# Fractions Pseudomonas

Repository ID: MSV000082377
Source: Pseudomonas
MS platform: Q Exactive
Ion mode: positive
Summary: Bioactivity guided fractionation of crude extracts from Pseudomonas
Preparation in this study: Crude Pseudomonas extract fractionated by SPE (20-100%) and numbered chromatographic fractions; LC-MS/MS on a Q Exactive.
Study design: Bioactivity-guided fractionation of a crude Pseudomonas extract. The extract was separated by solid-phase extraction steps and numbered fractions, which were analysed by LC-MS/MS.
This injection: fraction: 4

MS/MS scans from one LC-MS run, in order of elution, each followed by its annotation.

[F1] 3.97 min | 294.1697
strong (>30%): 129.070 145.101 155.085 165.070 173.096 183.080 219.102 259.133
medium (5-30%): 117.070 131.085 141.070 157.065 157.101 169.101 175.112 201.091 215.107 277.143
Composition C16H24NO4+; not identified further.
Assigned peaks: 117.070 C9H9+; 129.070 C10H9+; 131.085 C10H11+; 141.070 C11H9+; 145.101 C11H13+; 155.085 C12H11+; 157.065 C11H9O+; 157.101 C12H13+; 165.070 C13H9+; 169.101 C13H13+; 173.096 C12H13O+; 175.112 C12H15O+; 183.080 C13H11O+; 201.091 C13H13O2+ (loss of C3H11NO2); 215.107 C14H15O2+ (loss of C2H9NO2); 219.102 C13H15O3+ (loss of C3H9NO); 259.133 C16H19O3+ (loss of H2O + NH3); 277.143 C16H21O4+ (loss of NH3)

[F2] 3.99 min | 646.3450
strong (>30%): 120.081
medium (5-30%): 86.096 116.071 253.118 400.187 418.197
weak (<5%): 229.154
Likely formula C32H47N5O9 ([M+H]+, ion C32H48N5O9+).
Assigned peaks: 86.096 C5H12N+; 116.071 C5H10NO2+; 120.081 C8H10N+; 229.154 C11H21N2O3+; 253.118 C12H17N2O4+; 400.187 C21H26N3O5+; 418.197 C21H28N3O6+

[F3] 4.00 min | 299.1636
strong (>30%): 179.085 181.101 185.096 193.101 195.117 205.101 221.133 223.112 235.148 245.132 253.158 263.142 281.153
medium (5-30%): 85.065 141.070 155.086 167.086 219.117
Composition C19H23O3+; not identified further.
Assigned peaks: 85.065 C5H9O+; 141.070 C11H9+; 155.086 C12H11+; 167.086 C13H11+; 179.085 C14H11+; 181.101 C14H13+; 185.096 C13H13O+; 193.101 C15H13+; 195.117 C15H15+; 205.101 C16H13+ (loss of C3H10O3); 219.117 C17H15+ (loss of C2H8O3); 221.133 C17H17+ (loss of C2H6O3); 223.112 C16H15O+ (loss of C3H8O2); 235.148 C18H19+ (loss of CH2O2 + H2O); 245.132 C19H17+ (loss of 3 H2O); 253.158 C18H21O+ (loss of CH2O2); 263.142 C19H19O+ (loss of 2 H2O); 281.153 C19H21O2+ (loss of H2O)

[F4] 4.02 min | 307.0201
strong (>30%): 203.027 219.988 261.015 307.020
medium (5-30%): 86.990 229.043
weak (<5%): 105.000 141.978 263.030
Composition C13H11N2O3S2+; not identified further. Class: Carboxylic acids and derivatives.
Assigned peaks: 86.990 C3H3OS+; 105.000 C3H5O2S+; 141.978 C5H4NS2+; 203.027 C10H7N2OS+; 219.988 C10H6NOS2+ (loss of C3H5NO2); 229.043 C12H9N2OS+ (loss of CH2O2S); 261.015 C12H9N2OS2+ (loss of CH2O2); 263.030 C12H11N2OS2+ (loss of CO2); 307.020 precursor

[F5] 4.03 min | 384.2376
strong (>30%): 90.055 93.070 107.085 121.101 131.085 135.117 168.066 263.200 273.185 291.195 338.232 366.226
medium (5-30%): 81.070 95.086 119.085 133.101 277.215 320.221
Composition C20H34NO6+; not identified further.
Assigned peaks: 81.070 C6H9+; 90.055 C3H8NO2+; 93.070 C7H9+; 95.086 C7H11+; 107.085 C8H11+; 119.085 C9H11+; 121.101 C9H13+; 131.085 C10H11+; 133.101 C10H13+; 135.117 C10H15+; 168.066 C8H10NO3+; 263.200 C17H27O2+; 273.185 C18H25O2+; 277.215 C18H29O2+; 291.195 C18H27O3+ (loss of C2H7NO3); 320.221 C19H30NO3+ (loss of CH2O2 + H2O); 338.232 C19H32NO4+ (loss of CH2O2); 366.226 C20H32NO5+ (loss of H2O)

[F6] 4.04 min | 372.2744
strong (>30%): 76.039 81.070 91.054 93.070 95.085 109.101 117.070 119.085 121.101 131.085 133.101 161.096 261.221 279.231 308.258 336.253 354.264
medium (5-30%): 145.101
Likely formula C20H37NO5 ([M+H]+, ion C20H38NO5+). Class: Carboxylic acids and derivatives.
Assigned peaks: 76.039 C2H6NO2+; 81.070 C6H9+; 91.054 C7H7+; 93.070 C7H9+; 95.085 C7H11+; 109.101 C8H13+; 117.070 C9H9+; 119.085 C9H11+; 121.101 C9H13+; 131.085 C10H11+; 133.101 C10H13+; 145.101 C11H13+; 161.096 C11H13O+; 261.221 C18H29O+; 279.231 C18H31O2+ (loss of C2H7NO3); 308.258 C19H34NO2+ (loss of CH2O2 + H2O); 336.253 C20H34NO3+ (loss of 2 H2O); 354.264 C20H36NO4+ (loss of H2O)

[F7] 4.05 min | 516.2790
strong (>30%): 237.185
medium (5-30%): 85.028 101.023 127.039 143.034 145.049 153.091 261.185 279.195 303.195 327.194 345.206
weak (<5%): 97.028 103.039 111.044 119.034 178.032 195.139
Likely formula C25H38O10 ([M+NH4]+, ion C25H42NO10+).
Assigned peaks: 85.028 C4H5O2+; 101.023 C4H5O3+; 119.034 C4H7O4+; 127.039 C6H7O3+; 143.034 C6H7O4+; 145.049 C6H9O4+; 153.091 C9H13O2+; 237.185 C15H25O2+; 261.185 C17H25O2+; 279.195 C17H27O3+; 303.195 C19H27O3+

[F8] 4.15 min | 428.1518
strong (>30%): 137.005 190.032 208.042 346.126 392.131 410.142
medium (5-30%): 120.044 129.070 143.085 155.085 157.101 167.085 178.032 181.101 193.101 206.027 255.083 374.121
Likely formula C23H25NO5S ([M+H]+, ion C23H26NO5S+).
Assigned peaks: 120.044 C7H6NO+; 129.070 C10H9+; 137.005 C7H5OS+; 143.085 C11H11+; 155.085 C12H11+; 157.101 C12H13+; 167.085 C13H11+; 178.032 C9H8NOS+; 181.101 C14H13+; 190.032 C10H8NOS+; 193.101 C15H13+; 206.027 C10H8NO2S+; 208.042 C10H10NO2S+; 255.083 C16H15OS+; 346.126 C22H20NOS+ (loss of CH6O4); 374.121 C23H20NO2S+ (loss of 3 H2O); 392.131 C23H22NO3S+ (loss of 2 H2O); 410.142 C23H24NO4S+ (loss of H2O)

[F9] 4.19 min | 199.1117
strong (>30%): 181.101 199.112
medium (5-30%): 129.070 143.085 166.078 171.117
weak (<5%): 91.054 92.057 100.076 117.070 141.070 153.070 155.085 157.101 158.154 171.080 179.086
Composition C14H15O+; not identified further.
Assigned peaks: 91.054 C7H7+; 129.070 C10H9+ (loss of C4H6O); 141.070 C11H9+ (loss of C3H6O); 143.085 C11H11+ (loss of C3H4O); 153.070 C12H9+ (loss of C2H6O); 155.085 C12H11+ (loss of C2H4O); 166.078 C13H10+•; 171.080 C12H11O+ (loss of C2H4); 171.117 C13H15+ (loss of CO); 181.101 C14H13+ (loss of H2O); 199.112 precursor

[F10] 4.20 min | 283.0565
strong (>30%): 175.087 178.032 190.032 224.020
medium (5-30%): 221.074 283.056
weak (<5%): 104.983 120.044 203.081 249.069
Likely formula C12H14N2O2S2 ([M+H]+, ion C12H15N2O2S2+). Class: Carboxylic acids and derivatives.
Assigned peaks: 175.087 C10H11N2O+; 178.032 C9H8NOS+; 190.032 C10H8NOS+ (loss of C2H7NOS); 203.081 C11H11N2O2+ (loss of CH4S2); 221.074 C11H13N2OS+ (loss of CH2OS); 224.020 C10H10NOS2+ (loss of C2H5NO); 283.056 precursor

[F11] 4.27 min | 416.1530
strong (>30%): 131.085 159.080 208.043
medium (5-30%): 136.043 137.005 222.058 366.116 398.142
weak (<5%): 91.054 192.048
The ion is best explained as C22H26NO5S+.
Assigned peaks: 91.054 C7H7+; 131.085 C10H11+; 136.043 C4H10NO2S+; 137.005 C7H5OS+; 159.080 C11H11O+; 192.048 C10H10NOS+; 208.043 C10H10NO2S+; 222.058 C11H12NO2S+; 366.116 C21H20NO3S+ (loss of CH6O2); 398.142 C22H24NO4S+ (loss of H2O)

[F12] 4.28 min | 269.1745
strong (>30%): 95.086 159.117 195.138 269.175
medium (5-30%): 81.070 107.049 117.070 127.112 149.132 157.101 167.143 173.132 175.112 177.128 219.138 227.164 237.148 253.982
Composition C15H25O4+; not identified further.
Assigned peaks: 81.070 C6H9+; 95.086 C7H11+; 107.049 C7H7O+; 117.070 C9H9+; 127.112 C8H15O+; 149.132 C11H17+; 157.101 C12H13+; 159.117 C12H15+; 167.143 C11H19O+; 173.132 C13H17+ (loss of C2H8O4); 175.112 C12H15O+ (loss of C3H10O3); 177.128 C12H17O+ (loss of C3H8O3); 195.138 C12H19O2+ (loss of C3H6O2); 219.138 C14H19O2+ (loss of CH6O2); 227.164 C13H23O3+ (loss of C2H2O); 237.148 C14H21O3+ (loss of CH4O); 269.175 precursor

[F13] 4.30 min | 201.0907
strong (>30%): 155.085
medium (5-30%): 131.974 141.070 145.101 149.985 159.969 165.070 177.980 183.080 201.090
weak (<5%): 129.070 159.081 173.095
Composition C13H13O2+; not identified further.
Assigned peaks: 141.070 C11H9+ (loss of C2H4O2); 145.101 C11H13+ (loss of C2O2); 155.085 C12H11+ (loss of CH2O2); 165.070 C13H9+ (loss of 2 H2O); 173.095 C12H13O+ (loss of CO); 183.080 C13H11O+ (loss of H2O); 201.090 precursor

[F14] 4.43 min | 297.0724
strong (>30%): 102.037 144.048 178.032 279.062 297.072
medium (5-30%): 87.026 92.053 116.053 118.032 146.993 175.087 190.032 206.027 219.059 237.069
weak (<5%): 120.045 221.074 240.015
Likely formula C13H16N2O2S2 ([M+H]+, ion C13H17N2O2S2+).
Assigned peaks: 87.026 C4H7S+; 92.053 C3H10NS+; 102.037 C4H8NS+; 116.053 C5H10NS+; 118.032 C4H8NOS+; 120.045 C7H6NO+; 144.048 C6H10NOS+; 146.993 C5H7OS2+; 175.087 C10H11N2O+; 178.032 C9H8NOS+; 190.032 C10H8NOS+; 206.027 C10H8NO2S+ (loss of C3H9NS); 219.059 C11H11N2OS+ (loss of C2H6OS); 221.074 C11H13N2OS+ (loss of C2H4OS); 237.069 C11H13N2O2S+ (loss of C2H4S); 240.015 C10H10NO2S2+ (loss of C3H7N); 279.062 C13H15N2OS2+ (loss of H2O); 297.072 precursor

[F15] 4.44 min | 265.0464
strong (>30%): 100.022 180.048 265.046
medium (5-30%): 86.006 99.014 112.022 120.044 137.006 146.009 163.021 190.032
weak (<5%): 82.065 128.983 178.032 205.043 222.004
Likely formula C12H12N2OS2 ([M+H]+, ion C12H13N2OS2+). Class: Phenols.
Chance of each structure for C12H12N2OS2 [M+H]+: Oc1ccccc1C1=NC(C2N=CCS2)CS1 (in silico), p=0.15; not listed, p=0.85
Assigned peaks: 82.065 C5H8N+; 86.006 C3H4NS+; 100.022 C4H6NS+; 112.022 C5H6NS+; 120.044 C7H6NO+; 128.983 C5H5S2+; 137.006 C7H5OS+; 146.009 C5H8NS2+; 163.021 C9H7OS+; 178.032 C9H8NOS+ (loss of C3H5NS); 180.048 C9H10NOS+ (loss of C3H3NS); 190.032 C10H8NOS+ (loss of C2H5NS); 205.043 C10H9N2OS+ (loss of C2H4S); 222.004 C10H8NOS2+ (loss of C2H5N); 265.046 precursor

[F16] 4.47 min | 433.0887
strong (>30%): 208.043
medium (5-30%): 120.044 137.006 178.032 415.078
Likely formula C20H20N2O5S2 ([M+H]+, ion C20H21N2O5S2+). Class: Phenols.
Assigned peaks: 120.044 C7H6NO+; 137.006 C7H5OS+; 178.032 C9H8NOS+; 208.043 C10H10NO2S+; 415.078 C20H19N2O4S2+ (loss of H2O)

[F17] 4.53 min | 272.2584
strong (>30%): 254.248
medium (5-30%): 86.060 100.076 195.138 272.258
Likely formula C16H33NO2 ([M+H]+, ion C16H34NO2+).
Chance of each structure for C16H33NO2 [M+H]+: CCCCCCCCCCCCN1CCOC(O)C1 (in silico), p=0.11; not listed, p=0.89
Assigned peaks: 86.060 C4H8NO+; 100.076 C5H10NO+; 254.248 C16H32NO+ (loss of H2O); 272.258 precursor

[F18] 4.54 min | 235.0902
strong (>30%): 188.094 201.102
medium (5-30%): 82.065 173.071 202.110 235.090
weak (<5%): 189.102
Tentative composition C12H15N2OS+.
Assigned peaks: 82.065 C5H8N+; 173.071 C10H9N2O+ (loss of C2H6S); 188.094 C11H12N2O+•; 201.102 C12H13N2O+ (loss of H2S); 235.090 precursor

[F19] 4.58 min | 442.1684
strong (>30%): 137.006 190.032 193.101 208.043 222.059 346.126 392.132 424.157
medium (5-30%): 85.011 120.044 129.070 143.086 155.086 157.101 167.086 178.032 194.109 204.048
Likely formula C24H27NO5S ([M+H]+, ion C24H28NO5S+).
Assigned peaks: 85.011 C4H5S+; 120.044 C7H6NO+; 129.070 C10H9+; 137.006 C7H5OS+; 143.086 C11H11+; 155.086 C12H11+; 157.101 C12H13+; 167.086 C13H11+; 178.032 C9H8NOS+; 190.032 C10H8NOS+; 193.101 C15H13+; 194.109 C15H14+•; 204.048 C11H10NOS+; 208.043 C10H10NO2S+; 222.059 C11H12NO2S+; 346.126 C22H20NOS+ (loss of C2H8O4); 392.132 C23H22NO3S+ (loss of CH6O2); 424.157 C24H26NO4S+ (loss of H2O)

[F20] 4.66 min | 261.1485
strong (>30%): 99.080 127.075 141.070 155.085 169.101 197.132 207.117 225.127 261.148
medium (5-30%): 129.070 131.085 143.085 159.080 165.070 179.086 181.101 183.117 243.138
Composition C16H21O3+; not identified further.
Assigned peaks: 99.080 C6H11O+; 127.075 C7H11O2+; 129.070 C10H9+; 131.085 C10H11+; 141.070 C11H9+; 143.085 C11H11+; 155.085 C12H11+; 159.080 C11H11O+; 165.070 C13H9+ (loss of C3H12O3); 169.101 C13H13+ (loss of C3H8O3); 179.086 C14H11+ (loss of C2H10O3); 181.101 C14H13+ (loss of C2H8O3); 183.117 C14H15+ (loss of C2H6O3); 197.132 C15H17+ (loss of CH2O2 + H2O); 207.117 C16H15+ (loss of 3 H2O); 225.127 C16H17O+ (loss of 2 H2O); 243.138 C16H19O2+ (loss of H2O); 261.148 precursor

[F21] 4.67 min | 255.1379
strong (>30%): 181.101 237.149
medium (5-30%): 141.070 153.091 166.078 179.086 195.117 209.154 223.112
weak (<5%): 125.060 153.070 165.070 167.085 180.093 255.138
Composition C17H19O2+; not identified further.
Assigned peaks: 125.060 C7H9O2+; 141.070 C11H9+; 153.091 C9H13O2+; 165.070 C13H9+ (loss of C4H10O2); 166.078 C13H10+•; 179.086 C14H11+ (loss of C3H8O2); 181.101 C14H13+ (loss of C3H6O2); 195.117 C15H15+ (loss of C2H4O2); 223.112 C16H15O+ (loss of CH4O); 255.138 precursor

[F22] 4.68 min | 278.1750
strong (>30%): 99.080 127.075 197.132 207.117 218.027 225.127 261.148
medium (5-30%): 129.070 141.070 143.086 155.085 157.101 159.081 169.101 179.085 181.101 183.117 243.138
Likely formula C16H20O3 ([M+NH4]+, ion C16H24NO3+).
Assigned peaks: 99.080 C6H11O+; 127.075 C7H11O2+; 129.070 C10H9+; 141.070 C11H9+; 143.086 C11H11+; 157.101 C12H13+; 159.081 C11H11O+; 169.101 C13H13+; 179.085 C14H11+ (loss of C2H13NO3); 181.101 C14H13+ (loss of C2H11NO3); 183.117 C14H15+ (loss of C2H9NO3); 197.132 C15H17+ (loss of CH7NO3); 207.117 C16H15+ (loss of H9NO3); 225.127 C16H17O+ (loss of 2 H2O + NH3); 243.138 C16H19O2+ (loss of H2O + NH3); 261.148 C16H21O3+ (loss of NH3)

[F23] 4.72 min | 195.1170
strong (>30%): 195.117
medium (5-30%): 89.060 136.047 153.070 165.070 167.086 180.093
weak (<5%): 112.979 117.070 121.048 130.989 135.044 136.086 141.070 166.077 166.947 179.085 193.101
Composition C15H15+; not identified further.
Assigned peaks: 141.070 C11H9+ (loss of C4H6); 153.070 C12H9+ (loss of C3H6); 165.070 C13H9+ (loss of C2H6); 166.077 C13H10+•; 167.086 C13H11+ (loss of C2H4); 180.093 C14H12+•; 195.117 precursor

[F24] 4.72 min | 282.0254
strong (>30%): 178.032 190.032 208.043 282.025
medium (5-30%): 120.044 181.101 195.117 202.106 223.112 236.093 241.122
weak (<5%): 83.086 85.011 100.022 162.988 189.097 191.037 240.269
Composition C12H12NO3S2+; not identified further.
Assigned peaks: 85.011 C4H5S+; 100.022 C4H6NS+; 120.044 C7H6NO+; 162.988 C5H7O2S2+; 178.032 C9H8NOS+; 190.032 C10H8NOS+ (loss of C2H4O2S); 208.043 C10H10NO2S+ (loss of C2H2OS); 282.025 precursor

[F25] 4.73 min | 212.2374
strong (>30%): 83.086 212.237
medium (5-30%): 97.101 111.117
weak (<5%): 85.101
Composition C14H30N+; not identified further.
Assigned peaks: 83.086 C6H11+; 85.101 C6H13+; 97.101 C7H13+; 111.117 C8H15+; 212.237 precursor

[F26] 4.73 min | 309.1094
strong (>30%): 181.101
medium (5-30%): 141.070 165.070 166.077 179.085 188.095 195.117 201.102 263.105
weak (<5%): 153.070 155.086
Composition C17H18NaO4+; not identified further. This ion alone may not settle the call.
Assigned peaks: 141.070 C11H9+; 153.070 C12H9+; 165.070 C13H9+; 166.077 C13H10+•; 179.085 C14H11+; 181.101 C14H13+; 195.117 C15H15+; 263.105 C16H16NaO2+ (loss of CH2O2)

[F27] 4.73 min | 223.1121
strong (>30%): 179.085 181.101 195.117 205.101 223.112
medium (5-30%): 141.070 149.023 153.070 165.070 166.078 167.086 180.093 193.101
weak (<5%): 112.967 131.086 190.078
Composition C16H15O+; not identified further.
Assigned peaks: 141.070 C11H9+ (loss of C5H6O); 153.070 C12H9+ (loss of C4H6O); 165.070 C13H9+ (loss of C3H6O); 167.086 C13H11+ (loss of C3H4O); 179.085 C14H11+ (loss of C2H4O); 180.093 C14H12+•; 181.101 C14H13+ (loss of C2H2O); 193.101 C15H13+ (loss of CH2O); 195.117 C15H15+ (loss of CO); 205.101 C16H13+ (loss of H2O); 223.112 precursor

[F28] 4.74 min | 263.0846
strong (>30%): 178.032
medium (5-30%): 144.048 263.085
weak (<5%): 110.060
Composition C13H15N2O2S+; not identified further.
Assigned peaks: 144.048 C6H10NOS+; 178.032 C9H8NOS+ (loss of C4H7NO); 263.085 precursor

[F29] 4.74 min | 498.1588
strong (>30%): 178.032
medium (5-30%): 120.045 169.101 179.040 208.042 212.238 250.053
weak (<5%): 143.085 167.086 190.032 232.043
Not annotated.
